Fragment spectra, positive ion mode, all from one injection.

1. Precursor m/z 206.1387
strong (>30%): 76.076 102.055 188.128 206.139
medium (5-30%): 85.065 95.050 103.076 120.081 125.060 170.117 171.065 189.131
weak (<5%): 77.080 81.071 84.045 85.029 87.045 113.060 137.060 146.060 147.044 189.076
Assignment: Tentative: Dexpanthenol (C9H19NO4, [M+H]+), CC(C)(CO)C(O)C(=O)NCCCO, or a close isomer. RT 0.6 min.
Peak formulas, by exact mass: m/z 206.139 C9H20NO4+ precursor | m/z 188.128 C9H18NO3+ loss of H2O | m/z 170.117 C9H16NO2+ loss of 2 H2O | m/z 113.060 C6H9O2+ loss of C3H11NO2 | m/z 103.076 C5H11O2+ loss of C4H9NO2 | m/z 102.055 C4H8NO2+ loss of C5H12O2 | m/z 95.050 C6H7O+ loss of C3H13NO3 | m/z 85.065 C5H9O+ loss of C4H11NO3 | m/z 84.045 C4H6NO+ loss of C5H14O3 | m/z 76.076 C3H10NO+ loss of C6H10O3

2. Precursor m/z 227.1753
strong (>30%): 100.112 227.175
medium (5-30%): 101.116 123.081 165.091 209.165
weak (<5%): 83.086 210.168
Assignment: The ion is C12H23N2O2+. (p = 0.98). RT 1.3 min.
Peak formulas, by exact mass: m/z 227.175 C12H23N2O2+ precursor | m/z 209.165 C12H21N2O+ loss of H2O | m/z 100.112 C6H14N+ loss of C6H9NO2 | m/z 83.086 C6H11+ loss of C6H12N2O2

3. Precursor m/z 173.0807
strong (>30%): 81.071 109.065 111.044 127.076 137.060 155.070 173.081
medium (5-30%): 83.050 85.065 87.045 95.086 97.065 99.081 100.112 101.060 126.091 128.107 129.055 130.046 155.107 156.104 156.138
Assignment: The ion is C8H13O4+. (p = 1.00). RT 1.5 min.
Peak formulas, by exact mass: m/z 173.081 C8H13O4+ precursor | m/z 155.070 C8H11O3+ loss of H2O | m/z 137.060 C8H9O2+ loss of 2 H2O | m/z 129.055 C6H9O3+ loss of C2H4O | m/z 127.076 C7H11O2+ loss of CH2O2 | m/z 111.044 C6H7O2+ loss of C2H6O2 | m/z 109.065 C7H9O+ loss of CH2O2 + H2O | m/z 101.060 C5H9O2+ loss of C3H4O2 | m/z 99.081 C6H11O+ loss of C2H2O3 | m/z 97.065 C6H9O+ loss of C2H4O3 | m/z 95.086 C7H11+ loss of CH2O4 | m/z 87.045 C4H7O2+ loss of C4H6O2 | m/z 85.065 C5H9O+ loss of C3H4O3 | m/z 83.050 C5H7O+ loss of C3H6O3 | m/z 81.071 C6H9+ loss of C2H4O4

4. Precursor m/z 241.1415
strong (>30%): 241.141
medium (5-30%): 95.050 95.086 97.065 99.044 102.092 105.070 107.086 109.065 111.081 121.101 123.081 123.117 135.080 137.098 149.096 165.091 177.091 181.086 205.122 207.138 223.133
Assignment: The ion is best explained as C9H17N6O2+. RT 2.0 min.
Peak formulas, by exact mass: m/z 241.141 C9H17N6O2+ precursor | m/z 181.086 C8H11N3O2+• | m/z 165.091 C8H11N3O+• | m/z 102.092 C5H12NO+ loss of C4H5N5O | m/z 99.044 C5H7O2+ loss of C4H10N6

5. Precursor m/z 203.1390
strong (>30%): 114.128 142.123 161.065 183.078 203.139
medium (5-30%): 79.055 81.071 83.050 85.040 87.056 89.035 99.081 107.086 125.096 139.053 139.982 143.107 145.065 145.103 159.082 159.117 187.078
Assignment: The ion is C9H19N2O3+. (p = 0.99). RT 2.0 min.
Peak formulas, by exact mass: m/z 203.139 C9H19N2O3+ precursor | m/z 143.107 C8H15O2+ loss of CH4N2O | m/z 142.123 C8H16NO+ loss of CH3NO2 | m/z 114.128 C7H16N+ loss of C2H3NO3 | m/z 107.086 C8H11+ loss of CH8N2O3 | m/z 99.081 C6H11O+ loss of C3H8N2O2 | m/z 89.035 C2H5N2O2+ loss of C7H14O | m/z 87.056 C3H7N2O+ loss of C6H12O2 | m/z 85.040 C3H5N2O+ loss of C6H14O2 | m/z 81.071 C6H9+ loss of C3H10N2O3

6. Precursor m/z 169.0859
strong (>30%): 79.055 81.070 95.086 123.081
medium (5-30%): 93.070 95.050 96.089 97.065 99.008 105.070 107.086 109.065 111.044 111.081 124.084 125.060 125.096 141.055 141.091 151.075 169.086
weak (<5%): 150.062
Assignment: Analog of Terrein (CCCC1CC(=O)C(=O)C1=O); mass difference +14.0157, +CH2. (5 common, 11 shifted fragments) Ion C9H13O3+, neutral C9H12O3. The formula is firmer than the structure. RT 2.1 min.
Peak formulas, by exact mass: m/z 169.086 C9H13O3+ precursor | m/z 151.075 C9H11O2+ loss of H2O | m/z 141.091 C8H13O2+ loss of CO | m/z 125.060 C7H9O2+ loss of C2H4O | m/z 111.081 C7H11O+ loss of C2H2O2 | m/z 111.044 C6H7O2+ loss of C3H6O | m/z 109.065 C7H9O+ loss of C2H4O2 | m/z 107.086 C8H11+ loss of CH2O3 | m/z 105.070 C8H9+ loss of CH2O2 + H2O | m/z 99.008 C4H3O3+ loss of C5H10 | m/z 97.065 C6H9O+ loss of C3H4O2 | m/z 95.086 C7H11+ loss of C2H2O3 | m/z 95.050 C6H7O+ loss of C3H6O2 | m/z 93.070 C7H9+ loss of C2H4O3 | m/z 81.070 C6H9+ loss of C3H4O3 | m/z 79.055 C6H7+ loss of C3H6O3

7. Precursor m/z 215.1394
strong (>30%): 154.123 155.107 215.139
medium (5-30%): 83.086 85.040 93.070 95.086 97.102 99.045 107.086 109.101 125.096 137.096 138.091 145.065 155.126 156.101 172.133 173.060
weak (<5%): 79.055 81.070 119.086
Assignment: Ion C10H19N2O3+, likely [M+H]+ of C10H18N2O3; structure open. (p = 0.91). RT 2.2 min.
Peak formulas, by exact mass: m/z 215.139 C10H19N2O3+ precursor | m/z 172.133 C9H18NO2+ loss of HNCO | m/z 155.107 C9H15O2+ loss of CH4N2O | m/z 154.123 C9H16NO+ loss of CH3NO2 | m/z 138.091 C8H12NO+ loss of C2H7NO2 | m/z 137.096 C9H13O+ loss of CH6N2O2 | m/z 119.086 C9H11+ loss of CH8N2O3 | m/z 109.101 C8H13+ loss of C2H6N2O3 | m/z 107.086 C8H11+ loss of C2H8N2O3 | m/z 99.045 C5H7O2+ loss of C5H12N2O | m/z 97.102 C7H13+ loss of C3H6N2O3 | m/z 95.086 C7H11+ loss of C3H8N2O3 | m/z 93.070 C7H9+ loss of C3H10N2O3 | m/z 85.040 C3H5N2O+ loss of C7H14O2 | m/z 83.086 C6H11+ loss of C4H8N2O3 | m/z 81.070 C6H9+ loss of C4H10N2O3 | m/z 79.055 C6H7+ loss of C4H12N2O3
Candidates for C10H18N2O3 [M+H]+, with the chance of each: Dethiobiotin, CC1NC(=O)NC1CCCCCC(=O)O 37% | 2-[1-[(carbamoylamino)methyl]cyclohexyl]acetic acid, NC(=O)NCC1(CC(=O)O)CCCCC1 4% | not listed 59%

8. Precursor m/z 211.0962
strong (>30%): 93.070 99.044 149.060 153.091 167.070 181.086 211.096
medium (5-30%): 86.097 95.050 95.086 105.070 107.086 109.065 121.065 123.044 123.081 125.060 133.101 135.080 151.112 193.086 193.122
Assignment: C11H15O4+ fits the precursor and fragments; [M+H]+ of C11H14O4. Structure not assigned. RT 2.2 min.
Peak formulas, by exact mass: m/z 211.096 C11H15O4+ precursor | m/z 193.086 C11H13O3+ loss of H2O | m/z 181.086 C10H13O3+ loss of CH2O | m/z 167.070 C9H11O3+ loss of C2H4O | m/z 153.091 C9H13O2+ loss of C2H2O2 | m/z 149.060 C9H9O2+ loss of C2H6O2 | m/z 133.101 C10H13+ loss of CH2O4 | m/z 125.060 C7H9O2+ loss of C4H6O2 | m/z 123.044 C7H7O2+ loss of C4H8O2 | m/z 121.065 C8H9O+ loss of C3H6O3 | m/z 109.065 C7H9O+ loss of C4H6O3 | m/z 107.086 C8H11+ loss of C3H4O4 | m/z 105.070 C8H9+ loss of C3H6O4 | m/z 99.044 C5H7O2+ loss of C6H8O2 | m/z 95.086 C7H11+ loss of C4H4O4 | m/z 95.050 C6H7O+ loss of C5H8O3 | m/z 93.070 C7H9+ loss of C4H6O4

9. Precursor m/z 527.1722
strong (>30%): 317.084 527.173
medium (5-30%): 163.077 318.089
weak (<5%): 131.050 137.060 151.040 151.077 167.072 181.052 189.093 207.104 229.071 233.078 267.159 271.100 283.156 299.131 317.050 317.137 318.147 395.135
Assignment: Ion C22H32NaO13+, likely [M+Na]+ of C22H32O13; structure open. (p = 0.98). RT 2.3 min.
Peak formulas, by exact mass: m/z 527.173 C22H32NaO13+ precursor | m/z 317.137 C16H22NaO5+ | m/z 317.084 C11H18NaO9+ | m/z 317.050 C12H13O10+ | m/z 233.078 C11H14NaO4+ | m/z 229.071 C10H13O6+ | m/z 137.060 C8H9O2+
Candidates for C22H32O13 [M+Na]+, with the chance of each: COc1cc(C=CCO)cc(OC)c1OC1OC(COC2OCC(O)(CO)C2O)C(O)C(O)C1O 18% | not listed 82%

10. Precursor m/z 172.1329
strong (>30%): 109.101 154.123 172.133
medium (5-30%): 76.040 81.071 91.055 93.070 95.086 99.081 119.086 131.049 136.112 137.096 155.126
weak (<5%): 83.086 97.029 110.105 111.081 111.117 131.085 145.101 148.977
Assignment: The ion is C9H18NO2+. (p = 1.00). RT 2.3 min.
Peak formulas, by exact mass: m/z 172.133 C9H18NO2+ precursor | m/z 154.123 C9H16NO+ loss of H2O | m/z 137.096 C9H13O+ loss of H2O + NH3 | m/z 136.112 C9H14N+ loss of 2 H2O | m/z 119.086 C9H11+ loss of 2 H2O + NH3 | m/z 111.117 C8H15+ loss of CH3NO2 | m/z 111.081 C7H11O+ loss of C2H7NO | m/z 109.101 C8H13+ loss of CH5NO2 | m/z 99.081 C6H11O+ loss of C3H7NO | m/z 95.086 C7H11+ loss of C2H7NO2 | m/z 93.070 C7H9+ loss of C2H9NO2 | m/z 91.055 C7H7+ loss of C2H11NO2 | m/z 81.071 C6H9+ loss of C3H9NO2 | m/z 76.040 C2H6NO2+ loss of C7H12

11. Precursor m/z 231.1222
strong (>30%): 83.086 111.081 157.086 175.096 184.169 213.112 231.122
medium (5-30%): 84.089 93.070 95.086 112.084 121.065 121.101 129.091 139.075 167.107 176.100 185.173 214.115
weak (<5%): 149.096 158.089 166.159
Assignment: Ion formula probably C11H19O5+. (p = 0.88). RT 2.3 min.
Peak formulas, by exact mass: m/z 231.122 C11H19O5+ precursor | m/z 213.112 C11H17O4+ loss of H2O | m/z 175.096 C8H15O4+ loss of C3H4O | m/z 167.107 C10H15O2+ loss of CH2O2 + H2O | m/z 157.086 C8H13O3+ loss of C3H6O2 | m/z 149.096 C10H13O+ loss of CH6O4 | m/z 139.075 C8H11O2+ loss of C3H8O3 | m/z 129.091 C7H13O2+ loss of C4H6O3 | m/z 121.101 C9H13+ loss of C2H6O5 | m/z 121.065 C8H9O+ loss of C3H10O4 | m/z 111.081 C7H11O+ loss of C4H8O4 | m/z 95.086 C7H11+ loss of C4H8O5 | m/z 93.070 C7H9+ loss of C4H10O5 | m/z 83.086 C6H11+ loss of C5H8O5

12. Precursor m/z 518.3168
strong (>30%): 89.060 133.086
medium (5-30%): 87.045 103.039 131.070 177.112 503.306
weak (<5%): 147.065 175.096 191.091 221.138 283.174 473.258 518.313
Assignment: Ion C22H48NO12+, likely [M+NH4]+ of C22H44O12; structure open. (p = 0.91). RT 2.3 min.
Peak formulas, by exact mass: m/z 518.313 C22H48NO12+ precursor | m/z 177.112 C8H17O4+ | m/z 175.096 C8H15O4+ | m/z 133.086 C6H13O3+ | m/z 131.070 C6H11O3+ | m/z 103.039 C4H7O3+ | m/z 89.060 C4H9O2+ | m/z 87.045 C4H7O2+
Candidates for C22H44O12 [M+NH4]+, with the chance of each: CCOC(=O)COCCOCCOCCOCCOCCOCCOCCOCCOCCO (in silico) 20% | COC(=O)CCOCCOCCOCCOCCOCCOCCOCCOCCOCCO 3% | not listed 77%

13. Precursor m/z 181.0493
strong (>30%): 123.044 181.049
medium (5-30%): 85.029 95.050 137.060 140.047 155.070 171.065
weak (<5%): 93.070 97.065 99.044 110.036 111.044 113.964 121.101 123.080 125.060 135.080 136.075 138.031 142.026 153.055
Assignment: The ion is C9H9O4+. Possibly formed in the source. (p = 0.99). RT 2.4 min.
Peak formulas, by exact mass: m/z 181.049 C9H9O4+ precursor | m/z 153.055 C8H9O3+ loss of CO | m/z 140.047 C7H8O3+• | m/z 137.060 C8H9O2+ loss of CO2 | m/z 125.060 C7H9O2+ loss of C2O2 | m/z 123.044 C7H7O2+ loss of C2H2O2 | m/z 111.044 C6H7O2+ loss of C3H2O2 | m/z 110.036 C6H6O2+• | m/z 99.044 C5H7O2+ loss of C4H2O2 | m/z 97.065 C6H9O+ loss of C3O3 | m/z 95.050 C6H7O+ loss of C3H2O3 | m/z 93.070 C7H9+ loss of C2O4 | m/z 85.029 C4H5O2+ loss of C5H4O2

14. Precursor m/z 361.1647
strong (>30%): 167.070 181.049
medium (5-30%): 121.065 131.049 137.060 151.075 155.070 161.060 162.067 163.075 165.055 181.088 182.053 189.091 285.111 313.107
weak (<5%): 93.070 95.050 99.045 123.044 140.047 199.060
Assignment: Ion C20H25O6+, likely [M+H]+ of C20H24O6; structure open. (p = 0.95). RT 2.6 min.
Peak formulas, by exact mass: m/z 313.107 C18H17O5+ loss of C2H8O | m/z 199.060 C9H11O5+ loss of C11H14O | m/z 189.091 C12H13O2+ loss of C8H12O4 | m/z 181.049 C9H9O4+ loss of C11H16O2 | m/z 167.070 C9H11O3+ loss of C11H14O3 | m/z 165.055 C9H9O3+ loss of C11H16O3 | m/z 163.075 C10H11O2+ loss of C10H14O4 | m/z 162.067 C10H10O2+• | m/z 161.060 C10H9O2+ | m/z 155.070 C8H11O3+ | m/z 151.075 C9H11O2+ | m/z 137.060 C8H9O2+ | m/z 131.049 C9H7O+ | m/z 123.044 C7H7O2+ | m/z 121.065 C8H9O+ | m/z 99.045 C5H7O2+ | m/z 95.050 C6H7O+

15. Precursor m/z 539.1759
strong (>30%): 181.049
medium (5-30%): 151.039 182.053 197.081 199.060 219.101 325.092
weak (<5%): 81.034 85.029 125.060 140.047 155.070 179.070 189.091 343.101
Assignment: Ion C25H31O13+, likely [M+H]+ of C25H30O13; structure open. (p = 0.99). RT 2.6 min.
Peak formulas, by exact mass: m/z 325.092 C15H17O8+ | m/z 219.101 C13H15O3+ | m/z 199.060 C9H11O5+ | m/z 197.081 C10H13O4+ | m/z 181.049 C9H9O4+ | m/z 151.039 C8H7O3+ | m/z 125.060 C7H9O2+
Candidates for C25H30O13 [M+H]+, with the chance of each: COc1cc(C(=O)CCO)ccc1OC1OC(COC(=O)c2cc(OC)c(O)c(OC)c2)C(O)C(O)C1O (in silico) 9% | COc1cc(C(=O)CCOC2OC(COC(=O)c3cc(OC)c(O)c(OC)c3)C(O)C(O)C2O)ccc1O (in silico) 3% | not listed 88%

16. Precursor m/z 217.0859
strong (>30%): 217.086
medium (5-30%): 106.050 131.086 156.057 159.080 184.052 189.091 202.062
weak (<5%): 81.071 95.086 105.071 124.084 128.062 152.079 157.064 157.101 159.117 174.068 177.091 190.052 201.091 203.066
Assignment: The ion is C13H13O3+. (p = 1.00). RT 2.7 min.
Peak formulas, by exact mass: m/z 217.086 C13H13O3+ precursor | m/z 202.062 C12H10O3+• | m/z 189.091 C12H13O2+ loss of CO | m/z 184.052 C12H8O2+• | m/z 174.068 C11H10O2+• | m/z 159.080 C11H11O+ loss of C2H2O2 | m/z 157.064 C11H9O+ loss of C2H4O2 | m/z 156.057 C11H8O+• | m/z 131.086 C10H11+ loss of C3H2O3 | m/z 128.062 C10H8+• | m/z 81.071 C6H9+ loss of C7H4O3

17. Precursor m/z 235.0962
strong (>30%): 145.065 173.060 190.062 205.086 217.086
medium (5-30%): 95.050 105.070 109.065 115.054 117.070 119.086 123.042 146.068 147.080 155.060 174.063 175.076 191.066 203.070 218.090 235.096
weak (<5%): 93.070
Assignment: The ion is C13H15O4+. (p = 1.00). RT 2.7 min.
Peak formulas, by exact mass: m/z 235.096 C13H15O4+ precursor | m/z 217.086 C13H13O3+ loss of H2O | m/z 205.086 C12H13O3+ loss of CH2O | m/z 203.070 C12H11O3+ loss of CH4O | m/z 190.062 C11H10O3+• | m/z 175.076 C11H11O2+ loss of C2H4O2 | m/z 173.060 C11H9O2+ loss of C2H6O2 | m/z 147.080 C10H11O+ loss of C3H4O3 | m/z 145.065 C10H9O+ loss of C3H6O3 | m/z 119.086 C9H11+ loss of C4H4O4 | m/z 117.070 C9H9+ loss of C4H6O4 | m/z 115.054 C9H7+ loss of C4H8O4 | m/z 109.065 C7H9O+ loss of C6H6O3 | m/z 105.070 C8H9+ loss of C5H6O4 | m/z 95.050 C6H7O+ loss of C7H8O3 | m/z 93.070 C7H9+ loss of C6H6O4

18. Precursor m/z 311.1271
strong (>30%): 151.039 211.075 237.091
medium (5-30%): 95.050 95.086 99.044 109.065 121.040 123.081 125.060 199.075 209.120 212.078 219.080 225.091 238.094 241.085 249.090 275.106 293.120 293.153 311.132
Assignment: Level 4: C19H19O4+. RT 2.8 min.
Peak formulas, by exact mass: m/z 311.132 C19H19O4+ precursor | m/z 249.090 C17H13O2+ loss of C2H6O2 | m/z 241.085 C15H13O3+ loss of C4H6O | m/z 237.091 C16H13O2+ loss of C3H6O2 | m/z 225.091 C15H13O2+ loss of C4H6O2 | m/z 219.080 C16H11O+ loss of C3H8O3 | m/z 211.075 C14H11O2+ loss of C5H8O2 | m/z 199.075 C13H11O2+ loss of C6H8O2 | m/z 151.039 C8H7O3+ loss of C11H12O | m/z 125.060 C7H9O2+ loss of C12H10O2 | m/z 109.065 C7H9O+ | m/z 99.044 C5H7O2+ | m/z 95.086 C7H11+ | m/z 95.050 C6H7O+

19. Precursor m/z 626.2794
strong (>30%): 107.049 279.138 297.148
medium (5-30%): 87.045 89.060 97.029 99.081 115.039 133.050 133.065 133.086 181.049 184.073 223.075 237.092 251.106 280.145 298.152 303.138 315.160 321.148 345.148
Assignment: Ion C30H44NO13+, likely [M+NH4]+ of C30H40O13; structure open. Class: Lignan glycosides. (p = 0.96). RT 2.9 min.
Peak formulas, by exact mass: m/z 321.148 C21H21O3+ | m/z 315.160 C19H23O4+ | m/z 303.138 C21H19O2+ | m/z 297.148 C19H21O3+ | m/z 280.145 C19H20O2+• | m/z 279.138 C19H19O2+ | m/z 251.106 C17H15O2+ | m/z 237.092 C16H13O2+ | m/z 223.075 C15H11O2+ | m/z 184.073 C9H12O4+• | m/z 181.049 C9H9O4+ | m/z 133.086 C6H13O3+ | m/z 133.065 C9H9O+ | m/z 133.050 C5H9O4+ | m/z 115.039 C5H7O3+ | m/z 107.049 C7H7O+ | m/z 99.081 C6H11O+ | m/z 97.029 C5H5O2+ | m/z 89.060 C4H9O2+ | m/z 87.045 C4H7O2+

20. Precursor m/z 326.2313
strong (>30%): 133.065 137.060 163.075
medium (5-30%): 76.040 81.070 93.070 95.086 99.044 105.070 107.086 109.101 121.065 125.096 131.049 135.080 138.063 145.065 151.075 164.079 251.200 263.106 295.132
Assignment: The ion is C18H32NO4+. (p = 0.98). RT 2.9 min.
Peak formulas, by exact mass: m/z 251.200 C16H27O2+ loss of C2H5NO2 | m/z 163.075 C10H11O2+ loss of C8H21NO2 | m/z 151.075 C9H11O2+ loss of C9H21NO2 | m/z 145.065 C10H9O+ loss of C8H23NO3 | m/z 137.060 C8H9O2+ loss of C10H23NO2 | m/z 133.065 C9H9O+ loss of C9H23NO3 | m/z 131.049 C9H7O+ loss of C9H25NO3 | m/z 121.065 C8H9O+ | m/z 109.101 C8H13+ | m/z 107.086 C8H11+ | m/z 105.070 C8H9+ | m/z 99.044 C5H7O2+ | m/z 95.086 C7H11+ | m/z 93.070 C7H9+ | m/z 81.070 C6H9+

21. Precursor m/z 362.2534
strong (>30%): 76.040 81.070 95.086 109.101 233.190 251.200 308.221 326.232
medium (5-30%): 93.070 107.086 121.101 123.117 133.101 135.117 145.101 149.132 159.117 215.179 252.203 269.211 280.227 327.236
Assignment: Ion C18H36NO6+, likely [M+H]+ of C18H35NO6; structure open. (p = 0.99). RT 2.9 min.
Peak formulas, by exact mass: m/z 326.232 C18H32NO4+ loss of 2 H2O | m/z 308.221 C18H30NO3+ loss of 3 H2O | m/z 280.227 C17H30NO2+ loss of CH6O4 | m/z 269.211 C16H29O3+ loss of C2H7NO3 | m/z 251.200 C16H27O2+ loss of C2H9NO4 | m/z 233.190 C16H25O+ loss of C2H11NO5 | m/z 215.179 C16H23+ loss of C2H13NO6 | m/z 159.117 C12H15+ | m/z 149.132 C11H17+ | m/z 145.101 C11H13+ | m/z 135.117 C10H15+ | m/z 133.101 C10H13+ | m/z 123.117 C9H15+ | m/z 121.101 C9H13+ | m/z 109.101 C8H13+ | m/z 107.086 C8H11+ | m/z 95.086 C7H11+ | m/z 93.070 C7H9+ | m/z 81.070 C6H9+ | m/z 76.040 C2H6NO2+
Candidates for C18H35NO6 [M+H]+, with the chance of each: O=C(O)CNC(=O)CCCCCCCC(O)C(O)CCCCCCO (in silico) 16% | not listed 84%

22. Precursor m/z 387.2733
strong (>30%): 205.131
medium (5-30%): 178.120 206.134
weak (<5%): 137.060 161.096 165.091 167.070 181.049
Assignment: The ion is C20H36N4NaO2+. (p = 0.98). RT 2.9 min.
Peak formulas, by exact mass: m/z 205.131 C10H18N2NaO+ loss of C10H18N2O | m/z 178.120 C9H17NNaO+

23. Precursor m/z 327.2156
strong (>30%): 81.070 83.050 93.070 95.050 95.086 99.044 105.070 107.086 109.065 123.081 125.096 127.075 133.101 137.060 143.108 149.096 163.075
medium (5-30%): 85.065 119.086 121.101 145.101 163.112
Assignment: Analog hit: Sterebin A | CC(=O)C=CC1C(C)(O)C(O)C(O)C2C(C)(C)CCCC21C | [M+H]+ | delta +15.9949 | +O. (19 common, 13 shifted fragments) Likely C18H30O5, observed as [M+H]+. The formula is firmer than the structure. RT 3.0 min.
Peak formulas, by exact mass: m/z 163.112 C11H15O+ loss of C7H16O4 | m/z 149.096 C10H13O+ loss of C8H18O4 | m/z 145.101 C11H13+ loss of C7H18O5 | m/z 137.060 C8H9O2+ loss of C10H22O3 | m/z 133.101 C10H13+ loss of C8H18O5 | m/z 127.075 C7H11O2+ | m/z 121.101 C9H13+ | m/z 119.086 C9H11+ | m/z 109.065 C7H9O+ | m/z 107.086 C8H11+ | m/z 105.070 C8H9+ | m/z 99.044 C5H7O2+ | m/z 95.086 C7H11+ | m/z 95.050 C6H7O+ | m/z 93.070 C7H9+ | m/z 85.065 C5H9O+ | m/z 83.050 C5H7O+ | m/z 81.070 C6H9+

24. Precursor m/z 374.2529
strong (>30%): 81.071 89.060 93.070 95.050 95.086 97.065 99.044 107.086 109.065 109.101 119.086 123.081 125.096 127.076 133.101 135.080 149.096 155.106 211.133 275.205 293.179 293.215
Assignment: The ion is C19H36NO6+. (p = 0.93). RT 3.1 min.
Peak formulas, by exact mass: m/z 211.133 C12H19O3+ loss of C7H17NO3 | m/z 155.106 C9H15O2+ | m/z 149.096 C10H13O+ | m/z 133.101 C10H13+ | m/z 127.076 C7H11O2+ | m/z 119.086 C9H11+ | m/z 109.101 C8H13+ | m/z 109.065 C7H9O+ | m/z 107.086 C8H11+ | m/z 99.044 C5H7O2+ | m/z 97.065 C6H9O+ | m/z 95.086 C7H11+ | m/z 95.050 C6H7O+ | m/z 93.070 C7H9+ | m/z 89.060 C4H9O2+ | m/z 81.071 C6H9+

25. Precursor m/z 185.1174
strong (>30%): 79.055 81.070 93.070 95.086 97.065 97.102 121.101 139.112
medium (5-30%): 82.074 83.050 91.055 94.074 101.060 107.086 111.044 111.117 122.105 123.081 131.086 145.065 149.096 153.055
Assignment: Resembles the [M+H]+ spectrum of Allyl hexanoate (C=CCOC(=O)CCCCC, m/z 157.1223); the precursor differs by +CO. 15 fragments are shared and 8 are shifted. So [M+H]+ of C10H16O3. Treat the relationship as a lead only. RT 3.2 min.
Peak formulas, by exact mass: m/z 149.096 C10H13O+ loss of 2 H2O | m/z 139.112 C9H15O+ loss of CH2O2 | m/z 121.101 C9H13+ loss of CH2O2 + H2O | m/z 111.117 C8H15+ loss of C2H2O3 | m/z 111.044 C6H7O2+ loss of C4H10O | m/z 101.060 C5H9O2+ loss of C5H8O | m/z 97.102 C7H13+ loss of C3H4O3 | m/z 97.065 C6H9O+ loss of C4H8O2 | m/z 95.086 C7H11+ loss of C3H6O3 | m/z 93.070 C7H9+ loss of C3H8O3 | m/z 91.055 C7H7+ loss of C3H10O3 | m/z 83.050 C5H7O+ loss of C5H10O2 | m/z 81.070 C6H9+ loss of C4H8O3 | m/z 79.055 C6H7+ loss of C4H10O3

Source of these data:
Source given for the study: environmental samples
MS platform: Q Exactive
Preparation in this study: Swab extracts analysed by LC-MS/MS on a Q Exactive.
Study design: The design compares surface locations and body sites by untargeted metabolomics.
Material: car surface swab
Data set: MS Human habitat Group 3
Accession: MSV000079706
